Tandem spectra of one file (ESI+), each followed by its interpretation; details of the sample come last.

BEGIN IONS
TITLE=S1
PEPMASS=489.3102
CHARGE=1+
84.0815 6 C5H10N+
86.0971 96 C5H12N+
116.0710 44 C5H10NO2+
120.0811 57 C8H10N+
130.0867 2
229.1549 31 C11H21N2O3+
233.1650 100 C14H21N2O+
261.1600 93 C15H21N2O2+
329.2221 3
374.2440 10 C21H32N3O3+ loss of C5H9NO2
429.2977 3
489.3097 7 precursor
END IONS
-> Ion C26H41N4O5+, likely [M+H]+ of C26H40N4O5; structure open. Estimated probability 0.99. tR 302 s.
Chance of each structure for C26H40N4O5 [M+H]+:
CCC(C)C(N)C(=O)NC(Cc1ccccc1)C(=O)NC(C(=O)N1CCCC1C(=O)O)C(C)CC (in silico) 0.09
CCC(C)C(N)C(=O)NC(Cc1ccccc1)C(=O)NC(CC(C)C)C(=O)N1CCCC1C(=O)O (in silico) 0.03
CCC(C)C(NC(=O)C(Cc1ccccc1)NC(=O)C(N)CC(C)C)C(=O)N1CCCC1C(=O)O (in silico) 0.03
none of these 0.85

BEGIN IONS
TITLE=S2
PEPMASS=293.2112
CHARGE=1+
79.0549 29 C6H7+
81.0706 50 C6H9+
93.0704 42 C7H9+
95.0497 43 C6H7O+ loss of C12H22O2
95.0861 41 C7H11+ loss of C11H18O3
99.0810 36
105.0704 49 C8H9+ loss of C10H20O3
107.0860 30 C8H11+ loss of C10H18O3
119.0859 35 C9H11+ loss of C9H18O3
123.0807 91 C8H11O+ loss of C10H18O2
133.1014 27 C10H13+ loss of C8H16O3
151.0755 44
151.1119 72
159.1170 31 C12H15+ loss of C6H14O3
177.1276 49 C12H17O+ loss of C6H12O2
257.1900 34 C18H25O+ loss of 2 H2O
275.2007 100 C18H27O2+ loss of H2O
293.2088 77 precursor
END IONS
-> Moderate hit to 8-[3-oxo-2-[(E)-pent-2-enyl]cyclopenten-1-yl]octanoic acid, CCC=CCC1=C(CCCCCCCC(=O)O)CCC1=O; C18H28O3 as [M+H]+. The formula is firmer than the structure. tR 304 s.

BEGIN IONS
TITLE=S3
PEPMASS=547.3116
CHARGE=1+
86.0971 24 C5H12N+
116.0710 20 C5H10NO2+
132.0809 5 C9H10N+
178.0865 100 C10H12NO2+
178.1220 15 C9H14N4+•
229.1548 15 C11H21N2O3+
291.1708 53 C16H23N2O3+
291.2058 5
319.1657 42 C17H23N2O4+
319.2009 4
432.2387 3
END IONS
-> Ion C28H43N4O7+, likely [M+H]+ of C28H42N4O7; structure open. Estimated probability 0.94. tR 305 s.

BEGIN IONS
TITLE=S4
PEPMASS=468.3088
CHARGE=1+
81.0706 2
83.0611 3
95.0610 4 C5H7N2+
110.0718 77 C5H8N3+
156.0770 100 C6H10N3O2+
282.1815 3
344.1738 5
404.2917 5 C23H38N3O3+ loss of CH2O2 + H2O
422.3019 5 C23H40N3O4+ loss of CH2O2
450.2977 10 C24H40N3O5+ loss of H2O
468.3083 76 precursor
END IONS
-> Ion C24H42N3O6+, likely [M+H]+ of C24H41N3O6; structure open. Likely class: Carboxylic acids and derivatives. Estimated probability 0.96. tR 307 s.

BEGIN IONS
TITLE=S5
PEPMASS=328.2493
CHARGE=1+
81.0694 5 C6H9+
95.0848 5 C7H11+
100.1113 8
109.1016 5 C8H13+
142.1228 6 C8H16NO+ loss of C10H18O3
154.1228 11 C9H16NO+ loss of C9H18O3
172.1333 9 C9H18NO2+ loss of C9H16O2
196.1333 10 C11H18NO2+ loss of C7H16O2
202.0170 5
214.1438 14 C11H20NO3+ loss of C7H14O
264.2320 7 C17H30NO+ loss of CH2O2 + H2O
275.2002 7 C18H27O2+ loss of 2 H2O + NH3
282.2426 20 C17H32NO2+ loss of CH2O2
292.1971 5
292.2271 28 C18H30NO2+ loss of 2 H2O
293.2109 7 C18H29O3+ loss of H2O + NH3
310.2377 39 C18H32NO3+ loss of H2O
328.2487 100 precursor
END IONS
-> Ion formula C18H34NO4+; adduct and structure open. Estimated probability 0.96. tR 310 s.

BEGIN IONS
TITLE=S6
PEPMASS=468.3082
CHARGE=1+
83.0610 3
93.0452 2
95.0609 5 C5H7N2+
110.0717 82 C5H8N3+
156.0768 100 C6H10N3O2+
422.3015 7 C23H40N3O4+ loss of CH2O2
450.2978 2
468.3072 93 precursor
END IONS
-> Ion C24H42N3O6+, likely [M+H]+ of C24H41N3O6; structure open. Estimated probability 0.97. tR 313 s.

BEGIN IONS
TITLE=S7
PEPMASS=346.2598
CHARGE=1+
95.0861 18 C7H11+
130.1229 100 C7H16NO+
139.1119 12 C9H15O+
142.1228 17 C8H16NO+
160.1333 21 C8H18NO2+ loss of C10H18O3
173.1175 18 C9H17O3+ loss of C9H19NO2
184.1334 14 C10H18NO2+ loss of C8H18O3
196.1334 16
203.1263 13
211.1329 27
275.2007 24 C18H27O2+ loss of H9NO3
292.1986 15
292.2281 13 C18H30NO2+ loss of 3 H2O
293.2110 29 C18H29O3+ loss of 2 H2O + NH3
310.2020 12
310.2382 25 C18H32NO3+ loss of 2 H2O
328.2479 49 C18H34NO4+ loss of H2O
346.2599 56 precursor
END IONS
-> Ion C18H36NO5+, likely [M+H]+ of C18H35NO5; structure open. Estimated probability 0.74. tR 317 s.

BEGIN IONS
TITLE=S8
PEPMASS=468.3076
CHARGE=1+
83.0610 2
93.0453 2
95.0609 4 C5H7N2+
110.0717 77 C5H8N3+
125.0963 2
156.0769 100 C6H10N3O2+
422.3017 7 C23H40N3O4+ loss of CH2O2
468.3072 95 precursor
END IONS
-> Ion C24H42N3O6+, likely [M+H]+ of C24H41N3O6; structure open. Likely class: Carboxylic acids and derivatives. Estimated probability 0.97. tR 319 s.

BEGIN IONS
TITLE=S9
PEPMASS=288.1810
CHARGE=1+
76.0400 70 C2H6NO2+
81.0705 12 C6H9+
85.1018 24 C6H13+
93.0704 28 C7H9+ loss of C7H17NO5
107.0860 19 C8H11+ loss of C6H15NO5
113.0965 35 C7H13O+ loss of C7H13NO4
135.1170 26 C10H15+ loss of C4H11NO5
149.1326 71 C11H17+ loss of C3H9NO5
151.1118 12 C10H15O+ loss of C4H11NO4
153.1275 65 C10H17O+ loss of C4H9NO4
158.0813 29 C7H12NO3+ loss of C7H14O2
177.1275 28 C12H17O+ loss of C2H9NO4
186.0762 15 C8H12NO4+ loss of C6H14O
195.1381 33 C12H19O2+ loss of C2H7NO3
224.1647 20 C13H22NO2+ loss of CH2O2 + H2O
228.1595 35 C12H22NO3+ loss of C2H4O2
252.1594 25 C14H22NO3+ loss of 2 H2O
270.1700 100 C14H24NO4+ loss of H2O
END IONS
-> Ion C14H26NO5+, likely [M+H]+ of C14H25NO5; structure open. Likely class: Carboxylic acids and derivatives. Estimated probability 0.79. tR 319 s.

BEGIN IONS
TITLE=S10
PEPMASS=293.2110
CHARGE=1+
81.0706 27 C6H9+
93.0705 21 C7H9+
95.0497 35 C6H7O+ loss of C12H22O2
95.0861 31 C7H11+ loss of C11H18O3
97.0653 18 C6H9O+ loss of C12H20O2
107.0860 18 C8H11+ loss of C10H18O3
109.1016 21 C8H13+ loss of C10H16O3
119.0859 19 C9H11+ loss of C9H18O3
121.1015 18
133.1014 18 C10H13+ loss of C8H16O3
137.0963 21 C9H13O+ loss of C9H16O2
145.1013 19 C11H13+ loss of C7H16O3
149.0963 19 C10H13O+ loss of C8H16O2
151.1119 99 C10H15O+ loss of C8H14O2
163.1119 19 C11H15O+ loss of C7H14O2
177.1275 17 C12H17O+ loss of C6H12O2
275.2006 69 C18H27O2+ loss of H2O
293.2126 100 precursor
END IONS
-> Ion formula C18H29O3+; adduct and structure open. Estimated probability 1.00. tR 321 s.

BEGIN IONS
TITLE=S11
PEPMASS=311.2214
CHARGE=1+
79.0549 24 C6H7+
81.0705 46 C6H9+
85.0655 29 C5H9O+
93.0705 36 C7H9+
95.0861 37 C7H11+
97.1017 24 C7H13+
99.0810 27 C6H11O+
107.0860 29 C8H11+
109.1016 30 C8H13+
119.0859 25 C9H11+ loss of C9H20O4
121.1015 32
125.0964 37 C8H13O+ loss of C10H18O3
133.1014 24 C10H13+ loss of C8H18O4
139.1119 24 C9H15O+ loss of C9H16O3
151.1120 23 C10H15O+ loss of C8H16O3
165.1275 21 C11H17O+ loss of C7H14O3
275.2007 100 C18H27O2+ loss of 2 H2O
293.2087 69
END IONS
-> Ion formula C18H31O4+; adduct and structure open. Estimated probability 1.00. tR 322 s.

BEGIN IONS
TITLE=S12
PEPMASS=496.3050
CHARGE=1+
86.0970 12 C5H12N+
104.1075 12 C5H14NO+
125.0001 6 C2H6O4P+
184.0735 100 C5H15NO4P+
266.1516 5 C11H25NO4P+
478.2928 8 C23H45NO7P+ loss of H2O
496.3070 2 precursor
END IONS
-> Lipid PC 15:0 (C23H46NO8P, [M+H]+); chains and positions are not fixed. Estimated probability 0.94. tR 322 s.

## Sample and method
Organism: Mus musculus
Mass spectrometer: Q Exactive
Study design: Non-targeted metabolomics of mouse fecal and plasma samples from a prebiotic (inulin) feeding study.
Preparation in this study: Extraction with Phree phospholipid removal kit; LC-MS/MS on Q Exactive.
Treatment: inulin prebiotic
Material: feces
Extract: Phree phospholipid removal kit
Dataset: Plasma and Fecal Samples
Tags: metabolomics, plasma
